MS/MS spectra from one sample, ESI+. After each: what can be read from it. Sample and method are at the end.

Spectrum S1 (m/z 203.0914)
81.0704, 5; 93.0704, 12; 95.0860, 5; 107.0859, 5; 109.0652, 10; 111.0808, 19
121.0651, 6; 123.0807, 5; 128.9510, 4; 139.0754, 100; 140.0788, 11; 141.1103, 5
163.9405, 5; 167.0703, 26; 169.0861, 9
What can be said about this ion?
C9H15O5+; most likely C9H14O5 as [M+H]+. No structure assigned. tR 123 s.
Assigned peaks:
81.0704: C6H9+
93.0704: C7H9+
95.0860: C7H11+
107.0859: C8H11+ (loss of CH4O5)
109.0652: C7H9O+ (loss of C2H6O4)
111.0808: C7H11O+ (loss of C2H4O4)
121.0651: C8H9O+ (loss of CH6O4)
123.0807: C8H11O+ (loss of CH4O4)
139.0754: C8H11O2+ (loss of CH2O2 + H2O)
167.0703: C9H11O3+ (loss of 2 H2O)

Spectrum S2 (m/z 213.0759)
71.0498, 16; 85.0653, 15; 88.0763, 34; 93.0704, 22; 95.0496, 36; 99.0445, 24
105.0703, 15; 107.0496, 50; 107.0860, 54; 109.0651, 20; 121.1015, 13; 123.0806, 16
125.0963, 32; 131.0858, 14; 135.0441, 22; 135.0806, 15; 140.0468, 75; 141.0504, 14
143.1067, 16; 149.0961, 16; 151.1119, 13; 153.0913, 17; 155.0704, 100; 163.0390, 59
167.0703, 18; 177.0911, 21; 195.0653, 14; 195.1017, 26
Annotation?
C10H13O5+; most likely C10H12O5 as [M+H]+. No structure assigned. tR 124 s.
Chance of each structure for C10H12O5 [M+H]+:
0.52 Danielone, COc1cc(C(=O)CO)cc(OC)c1O
0.03 2-hydroxy-1-(3-hydroxy-2,4-dimethoxyphenyl)ethanone, COc1ccc(C(=O)CO)c(OC)c1O
0.45 none of these
Assigned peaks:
71.0498: C4H7O+
85.0653: C5H9O+
93.0704: C7H9+
95.0496: C6H7O+
99.0445: C5H7O2+
105.0703: C8H9+
107.0496: C7H7O+
107.0860: C8H11+
109.0651: C7H9O+
123.0806: C8H11O+ (loss of C2H2O4)
125.0963: C8H13O+ (loss of C2O4)
135.0441: C8H7O2+ (loss of C2H6O3)
135.0806: C9H11O+ (loss of CH2O4)
140.0468: C7H8O3+•
155.0704: C8H11O3+ (loss of C2H2O2)
163.0390: C9H7O3+ (loss of CH6O2)
167.0703: C9H11O3+ (loss of CH2O2)
195.0653: C10H11O4+ (loss of H2O)

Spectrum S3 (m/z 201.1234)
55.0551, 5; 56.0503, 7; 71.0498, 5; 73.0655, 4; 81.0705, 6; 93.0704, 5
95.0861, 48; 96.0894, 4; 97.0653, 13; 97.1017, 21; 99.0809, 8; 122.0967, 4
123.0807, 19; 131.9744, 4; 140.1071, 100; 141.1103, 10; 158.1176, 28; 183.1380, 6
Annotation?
The ion is C9H17N2O3+. tR 125 s.
Assigned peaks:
55.0551: C4H7+
56.0503: C3H6N+
71.0498: C4H7O+
73.0655: C4H9O+
81.0705: C6H9+
93.0704: C7H9+
95.0861: C7H11+
97.0653: C6H9O+
97.1017: C7H13+
99.0809: C6H11O+
122.0967: C8H12N+ (loss of CH5NO3)
123.0807: C8H11O+ (loss of CH6N2O2)
140.1071: C8H14NO+ (loss of CH3NO2)
158.1176: C8H16NO2+ (loss of HNCO)

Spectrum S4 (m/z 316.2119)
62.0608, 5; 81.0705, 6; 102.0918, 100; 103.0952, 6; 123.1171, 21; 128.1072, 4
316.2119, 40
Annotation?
C16H30NO5+; most likely C16H29NO5 as [M+H]+. No structure assigned. Class: Fatty Acyls. tR 127 s.
Chance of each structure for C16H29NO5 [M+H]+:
0.11 COC(=O)CCC(=O)OCCN1C(C)(C)CC(O)CC1(C)C
0.03 CC1(C)CC(OC(=O)CCCC(=O)O)CC(C)(C)N1CCO (in silico)
0.03 COC(=O)CCC(=O)OC1CC(C)(C)N(CCO)C(C)(C)C1 (in silico)
0.83 none of these
Assigned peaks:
62.0608: C2H8NO+
81.0705: C6H9+
102.0918: C5H12NO+
123.1171: C9H15+
128.1072: C7H14NO+
316.2119: C16H30NO5+ precursor

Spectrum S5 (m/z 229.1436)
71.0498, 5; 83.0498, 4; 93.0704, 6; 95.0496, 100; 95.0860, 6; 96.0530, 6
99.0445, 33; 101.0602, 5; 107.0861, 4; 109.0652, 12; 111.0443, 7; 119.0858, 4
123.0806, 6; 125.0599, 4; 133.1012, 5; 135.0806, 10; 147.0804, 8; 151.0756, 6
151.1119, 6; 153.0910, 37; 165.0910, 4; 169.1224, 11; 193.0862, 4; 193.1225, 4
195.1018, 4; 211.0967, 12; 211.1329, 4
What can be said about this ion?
C12H21O4+; most likely C12H20O4 as [M+H]+. No structure assigned. tR 127 s.
Assigned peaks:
71.0498: C4H7O+
83.0498: C5H7O+
93.0704: C7H9+
95.0496: C6H7O+
95.0860: C7H11+
99.0445: C5H7O2+
101.0602: C5H9O2+
107.0861: C8H11+
109.0652: C7H9O+
111.0443: C6H7O2+
119.0858: C9H11+
123.0806: C8H11O+
125.0599: C7H9O2+
133.1012: C10H13+ (loss of C2H8O4)
135.0806: C9H11O+ (loss of C3H10O3)
147.0804: C10H11O+ (loss of C2H10O3)
151.0756: C9H11O2+ (loss of C3H10O2)
151.1119: C10H15O+ (loss of C2H6O3)
153.0910: C9H13O2+ (loss of C3H8O2)
165.0910: C10H13O2+ (loss of C2H8O2)
169.1224: C10H17O2+ (loss of C2H4O2)
193.1225: C12H17O2+ (loss of 2 H2O)
195.1018: C11H15O3+ (loss of CH6O)
211.1329: C12H19O3+ (loss of H2O)

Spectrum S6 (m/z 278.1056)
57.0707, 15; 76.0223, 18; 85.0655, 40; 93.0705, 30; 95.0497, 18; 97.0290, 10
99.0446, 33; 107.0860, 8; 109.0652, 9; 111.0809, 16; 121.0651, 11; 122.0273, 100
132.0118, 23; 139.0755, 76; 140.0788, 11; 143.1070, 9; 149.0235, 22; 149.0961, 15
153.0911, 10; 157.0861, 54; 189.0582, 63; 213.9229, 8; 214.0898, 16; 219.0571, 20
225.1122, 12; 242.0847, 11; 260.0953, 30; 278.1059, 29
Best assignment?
C11H20NO5S+; most likely C11H19NO5S as [M+H]+. No structure assigned. Class: Carboxylic acids and derivatives. tR 130 s.
Assigned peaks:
57.0707: C4H9+
76.0223: C2H6NS+
85.0655: C5H9O+
93.0705: C7H9+
95.0497: C6H7O+
97.0290: C5H5O2+
99.0446: C5H7O2+
107.0860: C8H11+
109.0652: C7H9O+
111.0809: C7H11O+
121.0651: C8H9O+
122.0273: C3H8NO2S+
132.0118: C4H6NO2S+
139.0755: C8H11O2+
143.1070: C8H15O2+
149.0235: C8H5O3+
149.0961: C10H13O+
153.0911: C9H13O2+
157.0861: C8H13O3+
189.0582: C8H13O3S+ (loss of C3H7NO2)
214.0898: C10H16NO2S+ (loss of CH2O2 + H2O)
242.0847: C11H16NO3S+ (loss of 2 H2O)
260.0953: C11H18NO4S+ (loss of H2O)
278.1059: C11H20NO5S+ precursor

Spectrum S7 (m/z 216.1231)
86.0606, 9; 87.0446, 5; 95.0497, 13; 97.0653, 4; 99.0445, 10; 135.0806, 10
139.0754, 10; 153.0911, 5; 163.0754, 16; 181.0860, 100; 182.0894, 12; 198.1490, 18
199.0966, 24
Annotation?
The ion is C10H18NO4+. tR 132 s.
Assigned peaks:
87.0446: C4H7O2+
95.0497: C6H7O+
97.0653: C6H9O+
99.0445: C5H7O2+
135.0806: C9H11O+ (loss of CH7NO3)
139.0754: C8H11O2+ (loss of C2H7NO2)
153.0911: C9H13O2+ (loss of CH5NO2)
163.0754: C10H11O2+ (loss of 2 H2O + NH3)
181.0860: C10H13O3+ (loss of H2O + NH3)
199.0966: C10H15O4+ (loss of NH3)

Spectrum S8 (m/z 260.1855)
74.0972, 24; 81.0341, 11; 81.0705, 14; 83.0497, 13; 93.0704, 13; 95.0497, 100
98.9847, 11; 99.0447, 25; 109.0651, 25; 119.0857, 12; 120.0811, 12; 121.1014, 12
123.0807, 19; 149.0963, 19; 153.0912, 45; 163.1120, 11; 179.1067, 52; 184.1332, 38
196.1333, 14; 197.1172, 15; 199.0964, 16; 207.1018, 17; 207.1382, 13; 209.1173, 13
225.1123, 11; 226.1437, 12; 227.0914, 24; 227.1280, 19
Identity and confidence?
The ion is C13H26NO4+. tR 133 s.
Assigned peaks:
81.0341: C5H5O+
81.0705: C6H9+
83.0497: C5H7O+
93.0704: C7H9+
95.0497: C6H7O+
99.0447: C5H7O2+
109.0651: C7H9O+
119.0857: C9H11+
121.1014: C9H13+
123.0807: C8H11O+
149.0963: C10H13O+
163.1120: C11H15O+ (loss of C2H11NO3)
179.1067: C11H15O2+ (loss of C2H11NO2)
184.1332: C10H18NO2+ (loss of C3H8O2)
196.1333: C11H18NO2+ (loss of C2H8O2)
197.1172: C11H17O3+ (loss of C2H9NO)
207.1382: C13H19O2+ (loss of 2 H2O + NH3)
226.1437: C12H20NO3+ (loss of CH6O)

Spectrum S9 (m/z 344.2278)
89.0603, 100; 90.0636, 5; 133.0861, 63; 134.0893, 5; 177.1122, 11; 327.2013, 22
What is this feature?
[M+NH4]+ of C14H30O8: heptaethylene glycol, OCCOCCOCCOCCOCCOCCOCCO. Class: Organooxygen compounds. tR 133 s.
Chance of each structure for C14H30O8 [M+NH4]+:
0.96 heptaethylene glycol, OCCOCCOCCOCCOCCOCCOCCO
0.04 none of these
Assigned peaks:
89.0603: C4H9O2+ (*CCOCCO)
133.0861: C6H13O3+ (*CCOCCOCCO)
177.1122: C8H17O4+ (*CCOCCOCCOCCO)

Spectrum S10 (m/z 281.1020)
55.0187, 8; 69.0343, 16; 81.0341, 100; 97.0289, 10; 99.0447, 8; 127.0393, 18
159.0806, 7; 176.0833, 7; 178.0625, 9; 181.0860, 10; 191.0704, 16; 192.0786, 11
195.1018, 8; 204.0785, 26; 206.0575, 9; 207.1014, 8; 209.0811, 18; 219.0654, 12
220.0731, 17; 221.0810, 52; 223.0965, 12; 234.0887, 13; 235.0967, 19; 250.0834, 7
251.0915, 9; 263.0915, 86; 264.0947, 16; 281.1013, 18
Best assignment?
The ion is C14H17O6+. tR 133 s.
Assigned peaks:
55.0187: C3H3O+
69.0343: C4H5O+
81.0341: C5H5O+
97.0289: C5H5O2+
99.0447: C5H7O2+
127.0393: C6H7O3+
159.0806: C11H11O+
181.0860: C10H13O3+
191.0704: C11H11O3+ (loss of C3H6O3)
192.0786: C11H12O3+•
195.1018: C11H15O3+ (loss of C3H2O3)
204.0785: C12H12O3+•
207.1014: C12H15O3+ (loss of C2H2O3)
209.0811: C11H13O4+ (loss of C3H4O2)
219.0654: C12H11O4+ (loss of C2H6O2)
220.0731: C12H12O4+•
221.0810: C12H13O4+ (loss of C2H4O2)
223.0965: C12H15O4+ (loss of C2H2O2)
234.0887: C13H14O4+•
235.0967: C13H15O4+ (loss of CH2O2)
251.0915: C13H15O5+ (loss of CH2O)
263.0915: C14H15O5+ (loss of H2O)
281.1013: C14H17O6+ precursor

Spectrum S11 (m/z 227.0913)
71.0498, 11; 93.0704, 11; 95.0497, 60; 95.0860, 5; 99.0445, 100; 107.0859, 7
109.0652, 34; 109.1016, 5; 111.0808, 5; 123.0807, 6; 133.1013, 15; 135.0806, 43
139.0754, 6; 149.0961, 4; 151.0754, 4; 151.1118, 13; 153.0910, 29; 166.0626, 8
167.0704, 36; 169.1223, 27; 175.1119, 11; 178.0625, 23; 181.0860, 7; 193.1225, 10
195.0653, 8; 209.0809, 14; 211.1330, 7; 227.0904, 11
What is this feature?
The ion is C11H15O5+. tR 133 s.
Assigned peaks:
71.0498: C4H7O+
93.0704: C7H9+
95.0497: C6H7O+
95.0860: C7H11+
99.0445: C5H7O2+
107.0859: C8H11+
109.0652: C7H9O+
109.1016: C8H13+
111.0808: C7H11O+
123.0807: C8H11O+
135.0806: C9H11O+ (loss of C2H4O4)
139.0754: C8H11O2+ (loss of C3H4O3)
149.0961: C10H13O+ (loss of CH2O4)
151.0754: C9H11O2+ (loss of C2H4O3)
153.0910: C9H13O2+ (loss of C2H2O3)
167.0704: C9H11O3+ (loss of C2H4O2)
178.0625: C10H10O3+•
181.0860: C10H13O3+ (loss of CH2O2)
195.0653: C10H11O4+ (loss of CH4O)
209.0809: C11H13O4+ (loss of H2O)
227.0904: C11H15O5+ precursor

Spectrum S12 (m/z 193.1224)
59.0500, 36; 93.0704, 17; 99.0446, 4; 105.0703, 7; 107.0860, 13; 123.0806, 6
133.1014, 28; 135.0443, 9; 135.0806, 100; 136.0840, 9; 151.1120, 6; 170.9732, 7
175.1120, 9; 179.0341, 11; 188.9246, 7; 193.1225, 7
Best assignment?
The ion is C12H17O2+. tR 134 s.
Assigned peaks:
59.0500: C3H7O+
93.0704: C7H9+
99.0446: C5H7O2+ (loss of C7H10)
105.0703: C8H9+ (loss of C4H8O2)
107.0860: C8H11+ (loss of C4H6O2)
123.0806: C8H11O+ (loss of C4H6O)
133.1014: C10H13+ (loss of C2H4O2)
135.0443: C8H7O2+ (loss of C4H10)
135.0806: C9H11O+ (loss of C3H6O)
151.1120: C10H15O+ (loss of C2H2O)
175.1120: C12H15O+ (loss of H2O)
193.1225: C12H17O2+ precursor

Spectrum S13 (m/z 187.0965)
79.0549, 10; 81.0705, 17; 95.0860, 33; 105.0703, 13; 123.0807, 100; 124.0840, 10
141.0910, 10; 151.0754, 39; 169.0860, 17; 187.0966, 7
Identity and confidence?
The ion is C9H15O4+. tR 134 s.
Assigned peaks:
79.0549: C6H7+
81.0705: C6H9+
95.0860: C7H11+ (loss of C2H4O4)
105.0703: C8H9+ (loss of CH6O4)
123.0807: C8H11O+ (loss of CH2O2 + H2O)
141.0910: C8H13O2+ (loss of CH2O2)
151.0754: C9H11O2+ (loss of 2 H2O)
169.0860: C9H13O3+ (loss of H2O)
187.0966: C9H15O4+ precursor

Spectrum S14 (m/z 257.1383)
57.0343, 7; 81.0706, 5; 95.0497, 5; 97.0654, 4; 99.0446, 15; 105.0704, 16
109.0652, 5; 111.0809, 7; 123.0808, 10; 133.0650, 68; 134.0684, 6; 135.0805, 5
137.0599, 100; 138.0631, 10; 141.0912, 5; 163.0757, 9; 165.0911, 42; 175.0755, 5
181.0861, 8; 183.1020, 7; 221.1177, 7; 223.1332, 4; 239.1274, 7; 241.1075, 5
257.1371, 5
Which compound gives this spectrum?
C13H21O5+; most likely C13H20O5 as [M+H]+. No structure assigned. tR 135 s.
Chance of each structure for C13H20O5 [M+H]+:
0.18 2-[4-(3-Hydroxypropyl)-2-methoxyphenoxy]-1,3-propanediol, COc1cc(CCCO)ccc1OC(CO)CO
0.82 none of these
Assigned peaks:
57.0343: C3H5O+
81.0706: C6H9+
95.0497: C6H7O+
97.0654: C6H9O+
99.0446: C5H7O2+
105.0704: C8H9+
109.0652: C7H9O+
111.0809: C7H11O+
123.0808: C8H11O+
133.0650: C9H9O+
135.0805: C9H11O+
137.0599: C8H9O2+
141.0912: C8H13O2+
163.0757: C10H11O2+ (loss of C3H10O3)
165.0911: C10H13O2+ (loss of C3H8O3)
175.0755: C11H11O2+ (loss of C2H10O3)
181.0861: C10H13O3+ (loss of C3H8O2)
183.1020: C10H15O3+ (loss of C3H6O2)
221.1177: C13H17O3+ (loss of 2 H2O)
241.1075: C12H17O5+ (loss of CH4)
257.1371: C13H21O5+ precursor

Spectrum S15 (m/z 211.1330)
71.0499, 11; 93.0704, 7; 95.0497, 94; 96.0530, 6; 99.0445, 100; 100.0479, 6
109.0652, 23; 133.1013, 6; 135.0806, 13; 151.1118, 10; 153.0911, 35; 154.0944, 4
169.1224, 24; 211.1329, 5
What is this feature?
The ion is C12H19O3+. tR 136 s.
Assigned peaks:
71.0499: C4H7O+
93.0704: C7H9+
95.0497: C6H7O+
99.0445: C5H7O2+
109.0652: C7H9O+
133.1013: C10H13+ (loss of C2H6O3)
135.0806: C9H11O+ (loss of C3H8O2)
151.1118: C10H15O+ (loss of C2H4O2)
153.0911: C9H13O2+ (loss of C3H6O)
169.1224: C10H17O2+ (loss of C2H2O)
211.1329: C12H19O3+ precursor

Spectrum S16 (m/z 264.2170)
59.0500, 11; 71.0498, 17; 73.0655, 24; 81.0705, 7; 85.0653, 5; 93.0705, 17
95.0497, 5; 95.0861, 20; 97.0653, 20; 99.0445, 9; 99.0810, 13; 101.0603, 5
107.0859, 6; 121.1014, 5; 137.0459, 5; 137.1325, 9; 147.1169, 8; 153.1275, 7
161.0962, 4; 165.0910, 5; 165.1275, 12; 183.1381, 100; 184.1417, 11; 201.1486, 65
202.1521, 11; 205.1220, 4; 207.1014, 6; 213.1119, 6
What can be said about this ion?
The ion is C13H30NO4+. tR 138 s.
Assigned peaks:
59.0500: C3H7O+
71.0498: C4H7O+
73.0655: C4H9O+
81.0705: C6H9+
85.0653: C5H9O+
93.0705: C7H9+
95.0497: C6H7O+
95.0861: C7H11+
97.0653: C6H9O+
99.0445: C5H7O2+
99.0810: C6H11O+
101.0603: C5H9O2+
107.0859: C8H11+
121.1014: C9H13+
137.1325: C10H17+
147.1169: C11H15+
153.1275: C10H17O+
165.1275: C11H17O+ (loss of C2H13NO3)
183.1381: C11H19O2+ (loss of C2H11NO2)
201.1486: C11H21O3+ (loss of C2H9NO)

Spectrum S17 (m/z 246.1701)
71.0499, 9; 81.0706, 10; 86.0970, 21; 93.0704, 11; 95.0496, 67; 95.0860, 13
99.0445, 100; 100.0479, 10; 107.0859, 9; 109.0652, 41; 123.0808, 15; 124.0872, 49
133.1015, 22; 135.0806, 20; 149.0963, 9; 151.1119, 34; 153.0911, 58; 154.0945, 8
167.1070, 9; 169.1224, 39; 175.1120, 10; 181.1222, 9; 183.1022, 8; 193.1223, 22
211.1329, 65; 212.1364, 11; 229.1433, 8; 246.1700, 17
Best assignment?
The ion is C12H24NO4+. tR 139 s.
Assigned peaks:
71.0499: C4H7O+
81.0706: C6H9+
93.0704: C7H9+
95.0496: C6H7O+
95.0860: C7H11+
99.0445: C5H7O2+
107.0859: C8H11+
109.0652: C7H9O+
123.0808: C8H11O+
133.1015: C10H13+
135.0806: C9H11O+
149.0963: C10H13O+ (loss of C2H11NO3)
151.1119: C10H15O+ (loss of C2H9NO3)
153.0911: C9H13O2+ (loss of C3H11NO2)
167.1070: C10H15O2+ (loss of C2H9NO2)
169.1224: C10H17O2+ (loss of C2H7NO2)
175.1120: C12H15O+ (loss of H9NO3)
181.1222: C11H17O2+ (loss of CH7NO2)
183.1022: C10H15O3+ (loss of C2H9NO)
193.1223: C12H17O2+ (loss of 2 H2O + NH3)
211.1329: C12H19O3+ (loss of H2O + NH3)
229.1433: C12H21O4+ (loss of NH3)
246.1700: C12H24NO4+ precursor

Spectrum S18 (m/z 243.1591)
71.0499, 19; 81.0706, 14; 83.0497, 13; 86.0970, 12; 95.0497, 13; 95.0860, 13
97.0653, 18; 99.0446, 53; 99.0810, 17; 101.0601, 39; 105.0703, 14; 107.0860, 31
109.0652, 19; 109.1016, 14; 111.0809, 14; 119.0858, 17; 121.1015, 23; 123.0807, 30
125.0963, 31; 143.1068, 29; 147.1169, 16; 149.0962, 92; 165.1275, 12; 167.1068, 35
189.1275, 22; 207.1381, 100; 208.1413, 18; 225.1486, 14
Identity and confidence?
The ion is best explained as C13H23O4+. tR 141 s.
Assigned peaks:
71.0499: C4H7O+
81.0706: C6H9+
83.0497: C5H7O+
95.0497: C6H7O+
95.0860: C7H11+
97.0653: C6H9O+
99.0446: C5H7O2+
99.0810: C6H11O+
101.0601: C5H9O2+
105.0703: C8H9+
107.0860: C8H11+
109.0652: C7H9O+
109.1016: C8H13+
111.0809: C7H11O+
119.0858: C9H11+
121.1015: C9H13+
123.0807: C8H11O+
125.0963: C8H13O+
143.1068: C8H15O2+
147.1169: C11H15+ (loss of C2H8O4)
149.0962: C10H13O+ (loss of C3H10O3)
165.1275: C11H17O+ (loss of C2H6O3)
167.1068: C10H15O2+ (loss of C3H8O2)
189.1275: C13H17O+ (loss of 3 H2O)
207.1381: C13H19O2+ (loss of 2 H2O)
225.1486: C13H21O3+ (loss of H2O)

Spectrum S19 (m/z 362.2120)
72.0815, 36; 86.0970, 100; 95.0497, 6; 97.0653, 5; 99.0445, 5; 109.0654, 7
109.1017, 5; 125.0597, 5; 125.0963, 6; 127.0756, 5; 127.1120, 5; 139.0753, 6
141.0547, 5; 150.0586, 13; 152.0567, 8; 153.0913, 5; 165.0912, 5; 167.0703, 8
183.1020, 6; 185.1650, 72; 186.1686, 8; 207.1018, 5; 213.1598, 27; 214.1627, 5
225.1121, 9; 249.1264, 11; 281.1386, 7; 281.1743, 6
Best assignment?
C16H32N3O4S+; most likely C16H31N3O4S as [M+H]+. No structure assigned. tR 142 s.
Chance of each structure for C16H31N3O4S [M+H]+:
0.19 Ile-Val-Met, CCC(C)C(N)C(=O)NC(C(=O)NC(CCSC)C(=O)O)C(C)C
0.05 Leu-Val-Met, CSCCC(NC(=O)C(NC(=O)C(N)CC(C)C)C(C)C)C(=O)O
0.04 Val-Ile-Met, CCC(C)C(NC(=O)C(N)C(C)C)C(=O)NC(CCSC)C(=O)O
0.72 none of these
Assigned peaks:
72.0815: C4H10N+
86.0970: C5H12N+
95.0497: C6H7O+
97.0653: C6H9O+
99.0445: C5H7O2+
109.0654: C7H9O+
109.1017: C8H13+
125.0597: C7H9O2+
125.0963: C8H13O+
127.0756: C7H11O2+
127.1120: C8H15O+
139.0753: C8H11O2+
141.0547: C7H9O3+
150.0586: C5H12NO2S+
153.0913: C9H13O2+
165.0912: C10H13O2+
167.0703: C9H11O3+
183.1020: C10H15O3+
185.1650: C10H21N2O+
213.1598: C11H21N2O2+
225.1121: C12H17O4+

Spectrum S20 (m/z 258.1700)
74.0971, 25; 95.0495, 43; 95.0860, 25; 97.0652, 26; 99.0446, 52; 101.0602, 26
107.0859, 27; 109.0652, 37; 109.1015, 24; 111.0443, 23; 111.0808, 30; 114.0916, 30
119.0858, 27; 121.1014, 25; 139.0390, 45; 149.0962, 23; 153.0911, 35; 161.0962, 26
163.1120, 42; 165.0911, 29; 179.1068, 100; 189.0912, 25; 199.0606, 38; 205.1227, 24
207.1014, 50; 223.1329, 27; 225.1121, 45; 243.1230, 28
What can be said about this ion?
The ion is C13H24NO4+. tR 144 s.
Assigned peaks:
95.0495: C6H7O+
95.0860: C7H11+
97.0652: C6H9O+
99.0446: C5H7O2+
101.0602: C5H9O2+
107.0859: C8H11+
109.0652: C7H9O+
109.1015: C8H13+
111.0443: C6H7O2+
111.0808: C7H11O+
119.0858: C9H11+
121.1014: C9H13+
139.0390: C7H7O3+
149.0962: C10H13O+
153.0911: C9H13O2+
161.0962: C11H13O+ (loss of C2H11NO3)
163.1120: C11H15O+ (loss of C2H9NO3)
165.0911: C10H13O2+ (loss of C3H11NO2)
179.1068: C11H15O2+ (loss of C2H9NO2)
205.1227: C13H17O2+ (loss of 2 H2O + NH3)
223.1329: C13H19O3+ (loss of H2O + NH3)

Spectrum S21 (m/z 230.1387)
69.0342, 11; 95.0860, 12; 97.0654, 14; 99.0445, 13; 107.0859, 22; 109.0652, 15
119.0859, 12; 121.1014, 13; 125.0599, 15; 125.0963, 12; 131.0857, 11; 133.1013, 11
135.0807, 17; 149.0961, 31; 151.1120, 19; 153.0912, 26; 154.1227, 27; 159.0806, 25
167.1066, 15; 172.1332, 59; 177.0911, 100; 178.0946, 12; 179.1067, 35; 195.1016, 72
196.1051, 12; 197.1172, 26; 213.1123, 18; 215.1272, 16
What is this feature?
The ion is C11H20NO4+. tR 144 s.
Assigned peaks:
69.0342: C4H5O+
95.0860: C7H11+
97.0654: C6H9O+
99.0445: C5H7O2+
107.0859: C8H11+
109.0652: C7H9O+
119.0859: C9H11+
121.1014: C9H13+
125.0599: C7H9O2+
125.0963: C8H13O+
131.0857: C10H11+ (loss of CH9NO4)
133.1013: C10H13+ (loss of CH7NO4)
135.0807: C9H11O+ (loss of C2H9NO3)
149.0961: C10H13O+ (loss of CH7NO3)
151.1120: C10H15O+ (loss of CH5NO3)
153.0912: C9H13O2+ (loss of C2H7NO2)
154.1227: C9H16NO+ (loss of C2H4O3)
159.0806: C11H11O+ (loss of H9NO3)
167.1066: C10H15O2+ (loss of CH5NO2)
172.1332: C9H18NO2+ (loss of C2H2O2)
177.0911: C11H13O2+ (loss of 2 H2O + NH3)
195.1016: C11H15O3+ (loss of H2O + NH3)
213.1123: C11H17O4+ (loss of NH3)

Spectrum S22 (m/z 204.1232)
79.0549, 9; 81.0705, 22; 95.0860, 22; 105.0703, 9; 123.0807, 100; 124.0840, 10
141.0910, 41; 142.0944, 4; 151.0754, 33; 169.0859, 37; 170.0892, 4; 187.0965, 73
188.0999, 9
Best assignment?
The ion is C9H18NO4+. tR 146 s.
Assigned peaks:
79.0549: C6H7+
81.0705: C6H9+
95.0860: C7H11+
105.0703: C8H9+ (loss of CH9NO4)
123.0807: C8H11O+ (loss of CH7NO3)
141.0910: C8H13O2+ (loss of CH5NO2)
151.0754: C9H11O2+ (loss of 2 H2O + NH3)
169.0859: C9H13O3+ (loss of H2O + NH3)
187.0965: C9H15O4+ (loss of NH3)

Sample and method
Organism: Homo sapiens
Instrument: Q Exactive
Study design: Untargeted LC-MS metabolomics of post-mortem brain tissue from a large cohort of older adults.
Material: brain tissue
Project: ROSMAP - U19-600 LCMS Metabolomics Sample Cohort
Tags: brain
